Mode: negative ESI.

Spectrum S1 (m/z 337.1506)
strong (>30%): 59.0138 [C2H3O2-] 337.1509 [C14H25O9- precursor]
medium (5-30%): 71.0138 [C3H3O2-] 89.0243 [C3H5O3-] 101.0244 [C4H5O3-] 113.0245 [C5H5O3-] 119.0352 [C4H7O4-] 157.0870 [C8H13O3-] 175.0976 [C8H15O4-]
weak (<5%): 73.0294 [C3H5O2-] 85.0295 [C4H5O2-] 163.0401 [C9H7O3-]
C14H25O9-; most likely C14H26O9 as [M-H]-. No structure assigned. CE 27.5.

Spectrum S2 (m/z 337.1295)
strong (>30%): 99.0087 [C4H3O3-] 167.0712 [C9H11O3-] 169.0500 [C8H9O4-] 171.0663 [C8H11O4-] 205.1596 [C14H21O-] 293.1404 [C16H21O5-] 337.1287 [C17H21O7- precursor]
medium (5-30%): 59.0138 [C2H3O2-] 111.0089 [C5H3O3-] 123.0816 [C8H11O-] 125.0609 [C7H9O2-] 137.0972 [C9H13O-] 149.0977 [C10H13O-] 180.0790 [C10H12O3-•] 187.1489 [C14H19-] 249.1501 [C15H21O3-]
weak (<5%): 83.0498 [C5H7O-] 96.9597 109.0661 [C7H9O-] 231.1393 [C15H19O2-]
Ion formula probably C17H21O7-. CE 27.5.

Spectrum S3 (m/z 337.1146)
strong (>30%): 59.0138 [C2H3O2-] 337.1139 [C13H21O10- precursor]
medium (5-30%): 71.0137 [C3H3O2-] 89.0245 [C3H5O3-] 101.0244 [C4H5O3-] 119.0502 [C8H7O-] 133.0506 [C5H9O4-] 163.0401 [C9H7O3-]
weak (<5%): 113.0243 [C5H5O3-]
Composition C13H21O10-; not identified further. CE 27.5.

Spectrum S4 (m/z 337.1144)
strong (>30%): 59.0138 [C2H3O2-]
medium (5-30%): 71.0139 [C3H3O2-] 89.0244 [C3H5O3-] 101.0243 [C4H5O3-] 111.0200 113.0242 [C5H5O3-] 113.9958 119.0349 [C4H7O4-] 152.0354 174.0169 179.0562 [C6H11O6-] 222.0410 234.0415 277.0565 [C10H13O9-]
weak (<5%): 252.0514
Composition C13H21O10-; not identified further. CE 27.5.

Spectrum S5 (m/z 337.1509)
strong (>30%): 59.0138 [C2H3O2-]
medium (5-30%): 71.0138 [C3H3O2-] 89.0242 [C3H5O3-] 101.0244 [C4H5O3-] 161.0457 [C6H9O5-] 175.0978 [C8H15O4-] 277.1292 [C12H21O7-] 337.1501 [C14H25O9- precursor]
weak (<5%): 113.0245 [C5H5O3-] 163.0401 [C9H7O3-]
Ion formula probably C14H25O9-. CE 27.5.

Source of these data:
Study organism: Coptis chinensis
Instrument: Q Exactive
Dataset: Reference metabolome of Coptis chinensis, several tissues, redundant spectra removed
